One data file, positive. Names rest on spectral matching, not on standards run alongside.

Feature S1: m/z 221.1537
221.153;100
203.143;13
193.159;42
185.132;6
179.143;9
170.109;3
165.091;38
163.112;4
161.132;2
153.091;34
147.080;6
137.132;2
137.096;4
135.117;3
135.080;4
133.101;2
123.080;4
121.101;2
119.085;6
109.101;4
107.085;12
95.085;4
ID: The ion is C14H21O2+. It comes off at 634 s.
Peaks: 95.085: C7H11+ | 107.085: C8H11+ | 109.101: C8H13+ | 119.085: C9H11+ | 121.101: C9H13+ | 123.080: C8H11O+ (loss of C6H10O) | 133.101: C10H13+ (loss of C4H8O2) | 135.080: C9H11O+ (loss of C5H10O) | 135.117: C10H15+ (loss of C4H6O2) | 137.096: C9H13O+ (loss of C5H8O) | 137.132: C10H17+ (loss of C4H4O2) | 147.080: C10H11O+ (loss of C4H10O) | 153.091: C9H13O2+ (loss of C5H8) | 161.132: C12H17+ (loss of C2H4O2) | 163.112: C11H15O+ (loss of C3H6O) | 165.091: C10H13O2+ (loss of C4H8) | 179.143: C12H19O+ (loss of C2H2O) | 185.132: C14H17+ (loss of 2 H2O) | 193.159: C13H21O+ (loss of CO) | 203.143: C14H19O+ (loss of H2O) | 221.153: C14H21O2+ (precursor)

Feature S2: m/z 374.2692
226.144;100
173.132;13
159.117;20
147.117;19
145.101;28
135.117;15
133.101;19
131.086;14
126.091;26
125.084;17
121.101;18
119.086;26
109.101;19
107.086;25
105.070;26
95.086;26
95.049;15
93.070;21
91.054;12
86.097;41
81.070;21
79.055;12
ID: No confident match or formula. It comes off at 635 s.

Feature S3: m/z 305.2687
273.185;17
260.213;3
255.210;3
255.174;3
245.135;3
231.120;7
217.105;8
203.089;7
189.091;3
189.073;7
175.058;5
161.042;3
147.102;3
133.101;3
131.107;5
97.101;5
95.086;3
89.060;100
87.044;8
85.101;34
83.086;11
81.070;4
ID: Likely formula C17H36O4 ([M+H]+, ion C17H37O4+). Class: Organooxygen compounds. It comes off at 641 s.
Possible structures for C17H36O4 [M+H]+ (probability): CCCCCCCCCCOCCOCCOCC(C)O (in silico) 0.17 | CCCCCCCCCCOCCOCCOCCCO (in silico) 0.03 | not listed 0.80
Peaks: 83.086: C6H11+ | 85.101: C6H13+ | 87.044: C4H7O2+ | 97.101: C7H13+ | 131.107: C7H15O2+

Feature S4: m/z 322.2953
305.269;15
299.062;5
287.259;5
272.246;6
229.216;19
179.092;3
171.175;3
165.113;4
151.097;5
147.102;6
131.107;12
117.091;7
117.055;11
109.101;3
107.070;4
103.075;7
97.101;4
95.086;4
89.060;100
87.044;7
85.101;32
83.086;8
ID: Likely formula C17H36O4 ([M+NH4]+, ion C17H40NO4+). Class: Organooxygen compounds. It comes off at 642 s.
Peaks: 83.086: C6H11+ | 85.101: C6H13+ | 87.044: C4H7O2+ | 97.101: C7H13+ | 103.075: C5H11O2+ | 117.055: C5H9O3+ | 117.091: C6H13O2+ | 131.107: C7H15O2+ | 147.102: C7H15O3+ | 151.097: C6H15O4+ | 229.216: C14H29O2+ (loss of C3H11NO2) | 287.259: C17H35O3+ (loss of H2O + NH3) | 305.269: C17H37O4+ (loss of NH3)

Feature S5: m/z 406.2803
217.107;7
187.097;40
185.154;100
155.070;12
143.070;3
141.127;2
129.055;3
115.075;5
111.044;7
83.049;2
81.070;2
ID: Best ion formula, uncertain: C20H40NO7+. It comes off at 642 s.
Peaks: 111.044: C6H7O2+ | 115.075: C6H11O2+ | 155.070: C8H11O3+ | 185.154: C11H21O2+ | 187.097: C9H15O4+ | 217.107: C10H17O5+

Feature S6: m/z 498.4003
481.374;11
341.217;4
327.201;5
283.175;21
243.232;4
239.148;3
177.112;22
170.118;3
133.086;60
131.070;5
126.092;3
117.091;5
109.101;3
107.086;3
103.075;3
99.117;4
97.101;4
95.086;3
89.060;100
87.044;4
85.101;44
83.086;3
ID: Likely formula C25H52O8 ([M+NH4]+, ion C25H56NO8+). It comes off at 642 s.
Possible structures for C25H52O8 [M+NH4]+ (probability): CCCCCCCCCCCOCCOCCOCCOCCOCCOCCOCCO 0.37 | not listed 0.63
Peaks: 85.101: C6H13+ | 87.044: C4H7O2+ | 89.060: C4H9O2+ | 97.101: C7H13+ | 99.117: C7H15+ | 117.091: C6H13O2+ | 131.070: C6H11O3+ | 133.086: C6H13O3+ | 177.112: C8H17O4+ | 243.232: C15H31O2+ | 283.175: C12H27O7+ | 327.201: C14H31O8+ | 481.374: C25H53O8+ (loss of NH3)

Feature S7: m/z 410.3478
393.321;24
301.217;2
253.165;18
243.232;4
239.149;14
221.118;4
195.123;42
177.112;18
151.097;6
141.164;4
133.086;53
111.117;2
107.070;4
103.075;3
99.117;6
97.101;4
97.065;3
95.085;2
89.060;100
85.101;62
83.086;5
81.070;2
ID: Likely formula C21H44O6 ([M+NH4]+, ion C21H48NO6+). It comes off at 644 s.
Possible structures for C21H44O6 [M+NH4]+ (probability): 2-[2-[2-[2-(2-undecoxyethoxy)ethoxy]ethoxy]ethoxy]ethanol, CCCCCCCCCCCOCCOCCOCCOCCOCCO 0.11 | CCCCCCCCCCOCC(C)OCCOCCOCCOCCO (in silico) 0.06 | CCCCCCCCCCOCCCOCCOCCOCCOCCO (in silico) 0.05 | not listed 0.78
Peaks: 83.086: C6H11+ | 85.101: C6H13+ | 97.101: C7H13+ | 99.117: C7H15+ | 151.097: C6H15O4+ | 195.123: C8H19O5+ | 239.149: C10H23O6+ | 253.165: C11H25O6+ | 393.321: C21H45O6+ (loss of NH3)

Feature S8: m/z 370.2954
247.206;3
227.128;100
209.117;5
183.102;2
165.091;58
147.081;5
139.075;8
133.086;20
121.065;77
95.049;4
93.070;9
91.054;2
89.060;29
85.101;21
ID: Likely formula C21H36O4 ([M+NH4]+, ion C21H40NO4+). Class: Phenol ethers. It comes off at 648 s.
Possible structures for C21H36O4 [M+NH4]+ (probability): CCCCCCC(C)(C)c1ccc(OCCOCCOCCO)cc1 0.29 | not listed 0.71
Peaks: 85.101: C6H13+ | 93.070: C7H9+ | 121.065: C8H9O+ | 139.075: C8H11O2+ | 147.081: C10H11O+ | 165.091: C10H13O2+ | 227.128: C12H19O4+

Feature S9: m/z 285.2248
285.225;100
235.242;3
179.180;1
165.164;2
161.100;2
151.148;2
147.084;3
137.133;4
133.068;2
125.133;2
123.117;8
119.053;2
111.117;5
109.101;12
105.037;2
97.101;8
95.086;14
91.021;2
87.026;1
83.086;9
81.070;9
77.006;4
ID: Likely formula C17H32OS ([M+H]+, ion C17H33OS+). It comes off at 649 s.
Peaks: 77.006: C2H5OS+ | 81.070: C6H9+ | 83.086: C6H11+ | 87.026: C4H7S+ | 91.021: C3H7OS+ | 95.086: C7H11+ | 97.101: C7H13+ | 105.037: C4H9OS+ | 109.101: C8H13+ | 111.117: C8H15+ | 119.053: C5H11OS+ | 123.117: C9H15+ | 125.133: C9H17+ | 133.068: C6H13OS+ | 137.133: C10H17+ | 147.084: C7H15OS+ | 151.148: C11H19+ | 161.100: C8H17OS+ | 165.164: C12H21+ | 179.180: C13H23+ | 235.242: C17H31+ (loss of H2OS) | 285.225: C17H33OS+ (precursor)

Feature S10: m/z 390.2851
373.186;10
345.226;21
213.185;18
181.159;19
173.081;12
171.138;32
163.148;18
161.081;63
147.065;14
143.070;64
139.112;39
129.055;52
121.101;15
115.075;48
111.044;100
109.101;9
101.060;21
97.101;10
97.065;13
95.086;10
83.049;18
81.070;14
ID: Likely formula C20H36O6 ([M+NH4]+, ion C20H40NO6+). Class: Fatty Acyls. It comes off at 652 s.
Peaks: 81.070: C6H9+ | 83.049: C5H7O+ | 95.086: C7H11+ | 97.065: C6H9O+ | 97.101: C7H13+ | 101.060: C5H9O2+ | 109.101: C8H13+ | 111.044: C6H7O2+ | 115.075: C6H11O2+ | 121.101: C9H13+ | 129.055: C6H9O3+ | 139.112: C9H15O+ | 143.070: C7H11O3+ | 147.065: C6H11O4+ | 161.081: C7H13O4+ | 163.148: C12H19+ | 171.138: C10H19O2+ | 173.081: C8H13O4+ | 181.159: C12H21O+ | 213.185: C13H25O2+

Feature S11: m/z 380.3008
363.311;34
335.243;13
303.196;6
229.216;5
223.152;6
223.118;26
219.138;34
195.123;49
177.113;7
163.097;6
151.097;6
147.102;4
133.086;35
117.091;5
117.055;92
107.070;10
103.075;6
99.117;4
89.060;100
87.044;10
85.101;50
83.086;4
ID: Likely formula C19H38O6 ([M+NH4]+, ion C19H42NO6+). It comes off at 653 s.
Possible structures for C19H38O6 [M+NH4]+ (probability): methyl 2-[2-[2-(2-decoxyethoxy)ethoxy]ethoxy]acetate, CCCCCCCCCCOCCOCCOCCOCC(=O)OC 0.46 | not listed 0.54
Peaks: 83.086: C6H11+ | 85.101: C6H13+ | 87.044: C4H7O2+ | 89.060: C4H9O2+ | 99.117: C7H15+ | 103.075: C5H11O2+ | 107.070: C4H11O3+ | 117.055: C5H9O3+ | 117.091: C6H13O2+ | 133.086: C6H13O3+ | 151.097: C6H15O4+ | 163.097: C7H15O4+ | 177.113: C8H17O4+ | 195.123: C8H19O5+ | 223.118: C9H19O6+ | 229.216: C14H29O2+ | 335.243: C17H35O6+ (loss of C2H7N)

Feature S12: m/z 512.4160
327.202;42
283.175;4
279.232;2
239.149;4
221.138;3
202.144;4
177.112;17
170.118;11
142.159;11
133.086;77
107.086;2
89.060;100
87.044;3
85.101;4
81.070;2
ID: Likely formula C26H54O8 ([M+NH4]+, ion C26H58NO8+). Class: Organooxygen compounds. It comes off at 653 s.
Possible structures for C26H54O8 [M+NH4]+ (probability): Dodecylheptaglycol, CCCCCCCCCCCCOCCOCCOCCOCCOCCOCCOCCO 0.30 | CCCCCCCCCCC(C)OCCOCCOCCOCCOCCOCCOCCO (in silico) 0.05 | not listed 0.65
Peaks: 89.060: C4H9O2+ | 133.086: C6H13O3+ | 170.118: C9H16NO2+ | 177.112: C8H17O4+ | 239.149: C10H23O6+ | 327.202: C14H31O8+

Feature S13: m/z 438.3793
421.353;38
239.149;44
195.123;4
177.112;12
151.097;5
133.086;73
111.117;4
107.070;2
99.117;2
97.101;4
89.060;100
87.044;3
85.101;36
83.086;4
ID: Likely formula C23H48O6 ([M+NH4]+, ion C23H52NO6+). Class: Organooxygen compounds. It comes off at 656 s.
Possible structures for C23H48O6 [M+NH4]+ (probability): 2-[2-[2-[2-(2-tridecoxyethoxy)ethoxy]ethoxy]ethoxy]ethanol, CCCCCCCCCCCCCOCCOCCOCCOCCOCCO 0.30 | not listed 0.70
Peaks: 83.086: C6H11+ | 85.101: C6H13+ | 151.097: C6H15O4+ | 195.123: C8H19O5+ | 239.149: C10H23O6+ | 421.353: C23H49O6+ (loss of NH3)

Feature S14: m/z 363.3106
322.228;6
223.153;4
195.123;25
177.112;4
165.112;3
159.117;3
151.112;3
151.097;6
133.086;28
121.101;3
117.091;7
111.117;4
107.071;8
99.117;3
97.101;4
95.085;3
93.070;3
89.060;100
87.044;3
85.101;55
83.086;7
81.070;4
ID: The ion is C20H43O5+. Class: Organooxygen compounds. It comes off at 658 s.
Peaks: 83.086: C6H11+ | 85.101: C6H13+ | 107.071: C4H11O3+ | 117.091: C6H13O2+ | 151.097: C6H15O4+ | 195.123: C8H19O5+

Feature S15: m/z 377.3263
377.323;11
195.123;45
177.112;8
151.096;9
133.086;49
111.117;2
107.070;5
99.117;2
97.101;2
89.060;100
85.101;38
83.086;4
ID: The ion is C21H45O5+. It comes off at 658 s.
Peaks: 85.101: C6H13+ | 107.070: C4H11O3+ | 151.096: C6H15O4+ | 195.123: C8H19O5+ | 377.323: C21H45O5+ (precursor)

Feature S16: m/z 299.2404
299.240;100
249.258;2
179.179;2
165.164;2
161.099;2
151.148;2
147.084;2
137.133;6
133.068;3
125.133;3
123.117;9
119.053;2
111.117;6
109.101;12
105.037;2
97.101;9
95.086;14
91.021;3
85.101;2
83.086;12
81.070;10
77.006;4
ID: Likely formula C18H34OS ([M+H]+, ion C18H35OS+). It comes off at 659 s.
Peaks: 77.006: C2H5OS+ | 81.070: C6H9+ | 83.086: C6H11+ | 85.101: C6H13+ | 91.021: C3H7OS+ | 95.086: C7H11+ | 97.101: C7H13+ | 105.037: C4H9OS+ | 109.101: C8H13+ | 111.117: C8H15+ | 119.053: C5H11OS+ | 123.117: C9H15+ | 125.133: C9H17+ | 133.068: C6H13OS+ | 137.133: C10H17+ | 147.084: C7H15OS+ | 151.148: C11H19+ | 161.099: C8H17OS+ | 165.164: C12H21+ | 179.179: C13H23+ | 249.258: C18H33+ (loss of H2OS) | 299.240: C18H35OS+ (precursor)

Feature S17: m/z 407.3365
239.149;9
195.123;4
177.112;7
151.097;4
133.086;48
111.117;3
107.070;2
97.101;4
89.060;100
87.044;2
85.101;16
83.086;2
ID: C22H46O6, [M+H]+: Laureth-5 or an isomer (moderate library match). CCCCCCCCCCCCOCCOCCOCCOCCOCCO Branching and double-bond position are not determined by this spectrum. It comes off at 660 s.
Peaks: 85.101: C6H13+ | 97.101: C7H13+ | 111.117: C8H15+ | 151.097: C6H15O4+ | 195.123: C8H19O5+ | 239.149: C10H23O6+

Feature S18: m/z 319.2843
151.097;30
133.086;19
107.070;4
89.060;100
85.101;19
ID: [M+H]+, C18H38O4, CCCCCCCCCCCCOCCOCCOCCO, Triethylene Glycol Monododecyl Ether [level 2] Chain isomers are possible. It comes off at 660 s.
Peaks: 85.101: C6H13+ | 107.070: C4H11O3+ | 151.097: C6H15O4+

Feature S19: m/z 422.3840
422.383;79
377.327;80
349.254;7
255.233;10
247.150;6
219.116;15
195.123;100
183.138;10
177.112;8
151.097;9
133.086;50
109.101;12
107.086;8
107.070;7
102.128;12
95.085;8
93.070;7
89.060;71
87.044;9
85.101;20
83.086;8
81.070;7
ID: Likely formula C23H48O5 ([M+NH4]+, ion C23H52NO5+). It comes off at 662 s.
Possible structures for C23H48O5 [M+NH4]+ (probability): 2-[2-[2-(2-pentadecoxyethoxy)ethoxy]ethoxy]ethanol, CCCCCCCCCCCCCCCOCCOCCOCCOCCO 0.45 | CCCCCCCCCCCC(C)CCOCCOCCOCCOCCO (in silico) 0.03 | not listed 0.52
Peaks: 81.070: C6H9+ | 83.086: C6H11+ | 85.101: C6H13+ | 87.044: C4H7O2+ | 93.070: C7H9+ | 95.085: C7H11+ | 107.070: C4H11O3+ | 107.086: C8H11+ | 109.101: C8H13+ | 151.097: C6H15O4+ | 183.138: C11H19O2+ | 195.123: C8H19O5+ | 377.327: C21H45O5+ (loss of C2H7N) | 422.383: C23H52NO5+ (precursor)

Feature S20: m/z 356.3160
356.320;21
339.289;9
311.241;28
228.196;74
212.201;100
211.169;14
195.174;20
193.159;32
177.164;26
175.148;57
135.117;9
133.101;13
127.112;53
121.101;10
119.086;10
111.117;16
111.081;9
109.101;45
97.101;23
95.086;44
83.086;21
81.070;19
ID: The ion is C21H42NO3+. It comes off at 664 s.
Peaks: 81.070: C6H9+ | 83.086: C6H11+ | 95.086: C7H11+ | 97.101: C7H13+ | 109.101: C8H13+ | 111.081: C7H11O+ | 111.117: C8H15+ | 119.086: C9H11+ | 121.101: C9H13+ | 127.112: C8H15O+ | 133.101: C10H13+ | 135.117: C10H15+ | 175.148: C13H19+ | 177.164: C13H21+ | 193.159: C13H21O+ | 195.174: C13H23O+ | 211.169: C13H23O2+ | 212.201: C13H26NO+ | 228.196: C13H26NO2+ | 339.289: C21H39O3+ (loss of NH3) | 356.320: C21H42NO3+ (precursor)

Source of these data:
Source given for the study: environmental samples
Mass spectrometer: Q Exactive
Preparation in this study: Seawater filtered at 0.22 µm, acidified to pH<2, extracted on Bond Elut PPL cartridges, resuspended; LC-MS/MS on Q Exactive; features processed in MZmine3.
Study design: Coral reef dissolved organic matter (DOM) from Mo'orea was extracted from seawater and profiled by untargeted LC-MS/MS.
Material: seawater DOM (PPL extract)
Method: Q Exactive LC-MS/MS, PPL extract
Setting: coral reef, Mo'orea
Study: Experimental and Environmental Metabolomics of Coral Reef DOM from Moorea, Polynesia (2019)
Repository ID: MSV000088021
